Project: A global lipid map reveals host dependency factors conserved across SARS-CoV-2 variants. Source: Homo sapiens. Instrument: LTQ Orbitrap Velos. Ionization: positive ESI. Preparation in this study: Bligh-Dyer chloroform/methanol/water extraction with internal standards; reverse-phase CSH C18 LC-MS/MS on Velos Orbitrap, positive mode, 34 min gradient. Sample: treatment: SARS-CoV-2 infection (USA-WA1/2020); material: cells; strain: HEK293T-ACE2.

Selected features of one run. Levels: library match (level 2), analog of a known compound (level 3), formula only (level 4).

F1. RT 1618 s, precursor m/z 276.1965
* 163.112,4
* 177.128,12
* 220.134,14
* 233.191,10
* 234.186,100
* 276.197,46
Composition C17H26NO2+; not identified further.
Peak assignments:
- m/z 163.112 C11H15O+
- m/z 177.128 C12H17O+ loss of C5H9NO
- m/z 220.134 C13H18NO2+ loss of C4H8
- m/z 233.191 C16H25O+ loss of HNCO
- m/z 234.186 C15H24NO+ loss of C2H2O
- m/z 276.197 C17H26NO2+ (precursor)

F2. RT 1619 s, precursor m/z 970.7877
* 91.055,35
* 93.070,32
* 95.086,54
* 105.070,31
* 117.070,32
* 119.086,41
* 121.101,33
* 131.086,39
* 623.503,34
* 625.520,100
triacylglycerol; TG 60:11; C63H100O6; [M+NH4]+.
Peak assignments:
- m/z 91.055 C7H7+
- m/z 93.070 C7H9+
- m/z 95.086 C7H11+
- m/z 105.070 C8H9+
- m/z 117.070 C9H9+
- m/z 119.086 C9H11+
- m/z 121.101 C9H13+
- m/z 131.086 C10H11+
- m/z 623.503 C41H67O4+
- m/z 625.520 C41H69O4+

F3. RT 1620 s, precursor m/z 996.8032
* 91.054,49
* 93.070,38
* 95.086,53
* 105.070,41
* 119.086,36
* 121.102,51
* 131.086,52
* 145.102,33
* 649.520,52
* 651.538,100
Ion formula probably C65H106NO6+.
Peak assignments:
- m/z 91.054 C7H7+
- m/z 93.070 C7H9+
- m/z 95.086 C7H11+
- m/z 105.070 C8H9+
- m/z 119.086 C9H11+
- m/z 121.102 C9H13+
- m/z 131.086 C10H11+
- m/z 145.102 C11H13+
- m/z 649.520 C43H69O4+
- m/z 651.538 C43H71O4+

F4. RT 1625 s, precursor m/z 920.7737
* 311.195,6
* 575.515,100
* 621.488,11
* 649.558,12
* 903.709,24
Composition C59H102NO6+; not identified further. Likely class: Glycerolipids.
Peak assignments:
- m/z 621.488 C41H65O4+
- m/z 649.558 C44H73O3+

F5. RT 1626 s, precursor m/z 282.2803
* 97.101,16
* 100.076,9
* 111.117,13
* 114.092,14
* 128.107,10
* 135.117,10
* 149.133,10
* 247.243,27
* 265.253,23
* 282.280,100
C18H35NO, seen as [M+H]+: FA 18:1 amide. Double-bond position and branching are not determined.
Peak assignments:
- m/z 97.101 C7H13+
- m/z 100.076 C5H10NO+
- m/z 111.117 C8H15+
- m/z 114.092 C6H12NO+
- m/z 128.107 C7H14NO+
- m/z 135.117 C10H15+
- m/z 149.133 C11H17+
- m/z 247.243 C18H31+ loss of H2O + NH3
- m/z 265.253 C18H33O+ loss of NH3
- m/z 282.280 C18H36NO+ (precursor)

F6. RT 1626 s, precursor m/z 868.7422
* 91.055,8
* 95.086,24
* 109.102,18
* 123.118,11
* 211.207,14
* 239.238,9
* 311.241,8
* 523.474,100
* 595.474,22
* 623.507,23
[M+NH4]+ of TG 52:6, C55H94O6 (rule-based lipid annotation).
Peak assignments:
- m/z 91.055 C7H7+
- m/z 95.086 C7H11+
- m/z 109.102 C8H13+
- m/z 123.118 C9H15+
- m/z 211.207 C14H27O+
- m/z 239.238 C16H31O+
- m/z 523.474 C33H63O4+
- m/z 595.474 C39H63O4+
- m/z 623.507 C41H67O4+

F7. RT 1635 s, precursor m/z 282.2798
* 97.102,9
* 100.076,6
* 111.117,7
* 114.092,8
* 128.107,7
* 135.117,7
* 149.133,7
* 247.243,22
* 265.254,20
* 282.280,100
[M+H]+ of FA 18:1 amide, C18H35NO; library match, given at the level the spectrum supports.
Peak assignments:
- m/z 97.102 C7H13+
- m/z 100.076 C5H10NO+
- m/z 111.117 C8H15+
- m/z 114.092 C6H12NO+
- m/z 128.107 C7H14NO+
- m/z 135.117 C10H15+
- m/z 149.133 C11H17+
- m/z 247.243 C18H31+ loss of H2O + NH3
- m/z 265.254 C18H33O+ loss of NH3
- m/z 282.280 C18H36NO+ (precursor)

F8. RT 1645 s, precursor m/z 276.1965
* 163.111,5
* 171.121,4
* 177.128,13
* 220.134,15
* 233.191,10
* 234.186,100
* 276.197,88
Composition C17H26NO2+; not identified further.
Peak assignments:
- m/z 163.111 C11H15O+
- m/z 177.128 C12H17O+ loss of C5H9NO
- m/z 220.134 C13H18NO2+ loss of C4H8
- m/z 233.191 C16H25O+ loss of HNCO
- m/z 234.186 C15H24NO+ loss of C2H2O
- m/z 276.197 C17H26NO2+ (precursor)

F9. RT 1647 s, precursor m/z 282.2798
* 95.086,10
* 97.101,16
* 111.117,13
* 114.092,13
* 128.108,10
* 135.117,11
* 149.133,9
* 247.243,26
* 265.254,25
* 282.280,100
Lipid FA 18:1 amide (C18H35NO, [M+H]+), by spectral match.
Peak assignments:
- m/z 95.086 C7H11+
- m/z 97.101 C7H13+
- m/z 111.117 C8H15+
- m/z 114.092 C6H12NO+
- m/z 128.108 C7H14NO+
- m/z 135.117 C10H15+
- m/z 149.133 C11H17+
- m/z 247.243 C18H31+ loss of H2O + NH3
- m/z 265.254 C18H33O+ loss of NH3
- m/z 282.280 C18H36NO+ (precursor)

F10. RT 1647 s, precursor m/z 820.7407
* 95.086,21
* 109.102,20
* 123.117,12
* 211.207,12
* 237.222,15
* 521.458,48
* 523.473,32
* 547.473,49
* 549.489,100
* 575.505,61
triacylglycerol; TG 48:2; C51H94O6; [M+NH4]+.
Peak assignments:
- m/z 95.086 C7H11+
- m/z 109.102 C8H13+
- m/z 123.117 C9H15+
- m/z 211.207 C14H27O+
- m/z 237.222 C16H29O+
- m/z 521.458 C33H61O4+
- m/z 523.473 C33H63O4+
- m/z 547.473 C35H63O4+
- m/z 549.489 C35H65O4+
- m/z 575.505 C37H67O4+

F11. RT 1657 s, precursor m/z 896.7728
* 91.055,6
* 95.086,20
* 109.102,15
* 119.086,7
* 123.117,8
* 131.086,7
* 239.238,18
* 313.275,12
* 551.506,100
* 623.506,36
triacylglycerol; TG 54:6; C57H98O6; [M+NH4]+. Only the total of carbons and double bonds is known.
Peak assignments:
- m/z 91.055 C7H7+
- m/z 95.086 C7H11+
- m/z 109.102 C8H13+
- m/z 119.086 C9H11+
- m/z 123.117 C9H15+
- m/z 131.086 C10H11+
- m/z 239.238 C16H31O+
- m/z 313.275 C19H37O3+
- m/z 551.506 C35H67O4+
- m/z 623.506 C41H67O4+

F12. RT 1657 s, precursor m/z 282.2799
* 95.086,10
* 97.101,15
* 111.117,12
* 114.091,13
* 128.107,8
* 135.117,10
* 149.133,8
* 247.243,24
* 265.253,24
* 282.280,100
[M+H]+ of FA 18:1 amide, C18H35NO; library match, given at the level the spectrum supports.
Peak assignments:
- m/z 95.086 C7H11+
- m/z 97.101 C7H13+
- m/z 111.117 C8H15+
- m/z 114.091 C6H12NO+
- m/z 128.107 C7H14NO+
- m/z 135.117 C10H15+
- m/z 149.133 C11H17+
- m/z 247.243 C18H31+ loss of H2O + NH3
- m/z 265.253 C18H33O+ loss of NH3
- m/z 282.280 C18H36NO+ (precursor)

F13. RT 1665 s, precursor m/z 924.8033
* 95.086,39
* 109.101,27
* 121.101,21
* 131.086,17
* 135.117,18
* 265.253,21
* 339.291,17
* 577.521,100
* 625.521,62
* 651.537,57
Lipid: TG 56:6 (C59H102O6, [M+NH4]+).
Peak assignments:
- m/z 95.086 C7H11+
- m/z 109.101 C8H13+
- m/z 121.101 C9H13+
- m/z 131.086 C10H11+
- m/z 135.117 C10H15+
- m/z 265.253 C18H33O+
- m/z 339.291 C21H39O3+
- m/z 577.521 C37H69O4+
- m/z 625.521 C41H69O4+
- m/z 651.537 C43H71O4+

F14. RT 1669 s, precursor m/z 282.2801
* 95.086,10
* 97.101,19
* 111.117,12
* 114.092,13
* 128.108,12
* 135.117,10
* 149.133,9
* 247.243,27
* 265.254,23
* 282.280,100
Lipid FA 18:1 amide (C18H35NO, [M+H]+), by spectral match.
Peak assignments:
- m/z 95.086 C7H11+
- m/z 97.101 C7H13+
- m/z 111.117 C8H15+
- m/z 114.092 C6H12NO+
- m/z 128.108 C7H14NO+
- m/z 135.117 C10H15+
- m/z 149.133 C11H17+
- m/z 247.243 C18H31+ loss of H2O + NH3
- m/z 265.254 C18H33O+ loss of NH3
- m/z 282.280 C18H36NO+ (precursor)

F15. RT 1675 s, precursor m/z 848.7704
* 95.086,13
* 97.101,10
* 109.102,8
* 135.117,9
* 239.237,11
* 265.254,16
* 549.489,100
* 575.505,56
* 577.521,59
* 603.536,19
[M+NH4]+ of TG 50:2, C53H98O6 (rule-based lipid annotation). Only the total of carbons and double bonds is known.
Peak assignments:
- m/z 95.086 C7H11+
- m/z 97.101 C7H13+
- m/z 109.102 C8H13+
- m/z 135.117 C10H15+
- m/z 239.237 C16H31O+
- m/z 265.254 C18H33O+
- m/z 549.489 C35H65O4+
- m/z 575.505 C37H67O4+
- m/z 577.521 C37H69O4+
- m/z 603.536 C39H71O4+

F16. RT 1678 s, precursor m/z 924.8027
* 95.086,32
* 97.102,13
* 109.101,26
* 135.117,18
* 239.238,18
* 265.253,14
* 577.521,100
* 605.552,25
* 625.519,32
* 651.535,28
Level 3: TG 56:6 | C59H102O6 | [M+NH4]+.
Peak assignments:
- m/z 95.086 C7H11+
- m/z 97.102 C7H13+
- m/z 109.101 C8H13+
- m/z 135.117 C10H15+
- m/z 239.238 C16H31O+
- m/z 265.253 C18H33O+
- m/z 577.521 C37H69O4+
- m/z 605.552 C39H73O4+
- m/z 625.519 C41H69O4+
- m/z 651.535 C43H71O4+

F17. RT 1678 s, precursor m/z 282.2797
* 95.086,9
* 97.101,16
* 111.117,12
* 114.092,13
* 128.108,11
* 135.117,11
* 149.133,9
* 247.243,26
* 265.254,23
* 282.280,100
FA 18:1 amide, C18H35NO, [M+H]+ (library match). The chain is known only by its carbons and double bonds.
Peak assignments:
- m/z 95.086 C7H11+
- m/z 97.101 C7H13+
- m/z 111.117 C8H15+
- m/z 114.092 C6H12NO+
- m/z 128.108 C7H14NO+
- m/z 135.117 C10H15+
- m/z 149.133 C11H17+
- m/z 247.243 C18H31+ loss of H2O + NH3
- m/z 265.254 C18H33O+ loss of NH3
- m/z 282.280 C18H36NO+ (precursor)

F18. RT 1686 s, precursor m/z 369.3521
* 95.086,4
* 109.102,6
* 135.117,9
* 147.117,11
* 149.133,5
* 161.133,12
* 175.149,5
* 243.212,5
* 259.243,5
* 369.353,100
Composition C27H45+; not identified further.
Peak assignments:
- m/z 95.086 C7H11+
- m/z 109.102 C8H13+
- m/z 135.117 C10H15+
- m/z 147.117 C11H15+
- m/z 149.133 C11H17+
- m/z 161.133 C12H17+
- m/z 175.149 C13H19+
- m/z 243.212 C18H27+
- m/z 259.243 C19H31+
- m/z 369.353 C27H45+ (precursor)

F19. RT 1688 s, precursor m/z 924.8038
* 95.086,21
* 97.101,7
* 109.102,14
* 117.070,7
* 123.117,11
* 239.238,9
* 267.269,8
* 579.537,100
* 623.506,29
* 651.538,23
triacylglycerol; TG 56:6; C59H102O6; [M+NH4]+.
Peak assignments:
- m/z 95.086 C7H11+
- m/z 97.101 C7H13+
- m/z 109.102 C8H13+
- m/z 117.070 C9H9+
- m/z 123.117 C9H15+
- m/z 239.238 C16H31O+
- m/z 267.269 C18H35O+
- m/z 579.537 C37H71O4+
- m/z 623.506 C41H67O4+
- m/z 651.538 C43H71O4+

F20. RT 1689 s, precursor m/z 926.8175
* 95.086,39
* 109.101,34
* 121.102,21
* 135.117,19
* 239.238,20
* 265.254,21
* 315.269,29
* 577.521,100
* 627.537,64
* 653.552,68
Level 3: TG 56:5 | C59H104O6 | [M+NH4]+.
Peak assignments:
- m/z 95.086 C7H11+
- m/z 109.101 C8H13+
- m/z 121.102 C9H13+
- m/z 135.117 C10H15+
- m/z 239.238 C16H31O+
- m/z 265.254 C18H33O+
- m/z 315.269 C22H35O+
- m/z 577.521 C37H69O4+
- m/z 627.537 C41H71O4+
- m/z 653.552 C43H73O4+

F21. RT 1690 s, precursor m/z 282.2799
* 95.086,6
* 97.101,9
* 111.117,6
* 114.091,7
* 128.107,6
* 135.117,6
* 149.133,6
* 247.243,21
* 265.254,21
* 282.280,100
FA 18:1 amide, C18H35NO, [M+H]+ (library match).
Peak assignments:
- m/z 95.086 C7H11+
- m/z 97.101 C7H13+
- m/z 111.117 C8H15+
- m/z 114.091 C6H12NO+
- m/z 128.107 C7H14NO+
- m/z 135.117 C10H15+
- m/z 149.133 C11H17+
- m/z 247.243 C18H31+ loss of H2O + NH3
- m/z 265.254 C18H33O+ loss of NH3
- m/z 282.280 C18H36NO+ (precursor)

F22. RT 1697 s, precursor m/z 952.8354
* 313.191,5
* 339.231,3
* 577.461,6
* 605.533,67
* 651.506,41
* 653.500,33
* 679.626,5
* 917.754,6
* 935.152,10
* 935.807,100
Ion C61H110NO6+, likely [M+NH4]+ of C61H106O6; structure open.
Peak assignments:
- m/z 605.533 C42H69O2+
- m/z 679.626 C43H83O5+
- m/z 935.807 C61H107O6+ loss of NH3

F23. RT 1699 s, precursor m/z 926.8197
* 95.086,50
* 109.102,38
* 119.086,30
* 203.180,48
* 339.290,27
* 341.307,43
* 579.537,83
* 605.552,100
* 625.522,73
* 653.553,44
Level 3: TG 56:5 | C59H104O6 | [M+NH4]+.
Peak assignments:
- m/z 95.086 C7H11+
- m/z 109.102 C8H13+
- m/z 119.086 C9H11+
- m/z 203.180 C15H23+
- m/z 339.290 C21H39O3+
- m/z 341.307 C21H41O3+
- m/z 579.537 C37H71O4+
- m/z 605.552 C39H73O4+
- m/z 625.522 C41H69O4+
- m/z 653.553 C43H73O4+

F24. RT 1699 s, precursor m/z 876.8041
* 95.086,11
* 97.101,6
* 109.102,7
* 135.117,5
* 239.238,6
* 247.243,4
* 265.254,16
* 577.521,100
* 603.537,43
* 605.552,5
[M+NH4]+ of TG 52:2, C55H102O6 (rule-based lipid annotation). Only the total of carbons and double bonds is known.
Peak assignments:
- m/z 95.086 C7H11+
- m/z 97.101 C7H13+
- m/z 109.102 C8H13+
- m/z 135.117 C10H15+
- m/z 239.238 C16H31O+
- m/z 247.243 C18H31+
- m/z 265.254 C18H33O+
- m/z 577.521 C37H69O4+
- m/z 603.537 C39H71O4+
- m/z 605.552 C39H73O4+

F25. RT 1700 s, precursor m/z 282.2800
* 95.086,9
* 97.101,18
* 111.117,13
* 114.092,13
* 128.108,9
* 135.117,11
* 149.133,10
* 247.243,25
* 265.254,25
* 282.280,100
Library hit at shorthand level: FA 18:1 amide | C18H35NO | [M+H]+.
Peak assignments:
- m/z 95.086 C7H11+
- m/z 97.101 C7H13+
- m/z 111.117 C8H15+
- m/z 114.092 C6H12NO+
- m/z 128.108 C7H14NO+
- m/z 135.117 C10H15+
- m/z 149.133 C11H17+
- m/z 247.243 C18H31+ loss of H2O + NH3
- m/z 265.254 C18H33O+ loss of NH3
- m/z 282.280 C18H36NO+ (precursor)

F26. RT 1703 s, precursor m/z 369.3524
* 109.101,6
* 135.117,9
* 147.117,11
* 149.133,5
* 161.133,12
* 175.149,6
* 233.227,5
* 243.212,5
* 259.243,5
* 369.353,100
Composition C27H45+; not identified further.
Peak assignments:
- m/z 109.101 C8H13+
- m/z 135.117 C10H15+
- m/z 147.117 C11H15+
- m/z 149.133 C11H17+
- m/z 161.133 C12H17+
- m/z 175.149 C13H19+
- m/z 233.227 C17H29+
- m/z 243.212 C18H27+
- m/z 259.243 C19H31+
- m/z 369.353 C27H45+ (precursor)

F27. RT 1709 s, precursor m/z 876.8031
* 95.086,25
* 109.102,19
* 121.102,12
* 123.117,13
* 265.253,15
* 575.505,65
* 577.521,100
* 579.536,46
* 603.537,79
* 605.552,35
[M+NH4]+ of TG 52:2, C55H102O6 (rule-based lipid annotation).
Peak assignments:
- m/z 95.086 C7H11+
- m/z 109.102 C8H13+
- m/z 121.102 C9H13+
- m/z 123.117 C9H15+
- m/z 265.253 C18H33O+
- m/z 575.505 C37H67O4+
- m/z 577.521 C37H69O4+
- m/z 579.536 C37H71O4+
- m/z 603.537 C39H71O4+
- m/z 605.552 C39H73O4+

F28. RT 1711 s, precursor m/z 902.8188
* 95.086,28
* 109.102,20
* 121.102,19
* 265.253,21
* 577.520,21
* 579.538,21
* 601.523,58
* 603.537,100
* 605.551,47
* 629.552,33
Level 3: TG 54:3 | C57H104O6 | [M+NH4]+. Sum composition; the individual chains are not resolved.
Peak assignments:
- m/z 95.086 C7H11+
- m/z 109.102 C8H13+
- m/z 121.102 C9H13+
- m/z 265.253 C18H33O+
- m/z 577.520 C37H69O4+
- m/z 579.538 C37H71O4+
- m/z 601.523 C39H69O4+
- m/z 603.537 C39H71O4+
- m/z 605.551 C39H73O4+
- m/z 629.552 C41H73O4+

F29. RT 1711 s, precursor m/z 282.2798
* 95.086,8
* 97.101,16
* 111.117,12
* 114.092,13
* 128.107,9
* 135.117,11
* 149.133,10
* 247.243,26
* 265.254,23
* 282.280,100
C18H35NO, seen as [M+H]+: FA 18:1 amide.
Peak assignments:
- m/z 95.086 C7H11+
- m/z 97.101 C7H13+
- m/z 111.117 C8H15+
- m/z 114.092 C6H12NO+
- m/z 128.107 C7H14NO+
- m/z 135.117 C10H15+
- m/z 149.133 C11H17+
- m/z 247.243 C18H31+ loss of H2O + NH3
- m/z 265.254 C18H33O+ loss of NH3
- m/z 282.280 C18H36NO+ (precursor)

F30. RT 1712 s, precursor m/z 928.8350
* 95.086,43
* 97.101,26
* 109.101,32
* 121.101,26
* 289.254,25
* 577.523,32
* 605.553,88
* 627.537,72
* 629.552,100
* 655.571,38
[M+NH4]+ of TG 56:4, C59H106O6 (rule-based lipid annotation).
Peak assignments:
- m/z 95.086 C7H11+
- m/z 97.101 C7H13+
- m/z 109.101 C8H13+
- m/z 121.101 C9H13+
- m/z 289.254 C20H33O+
- m/z 605.553 C39H73O4+
- m/z 627.537 C41H71O4+
- m/z 629.552 C41H73O4+
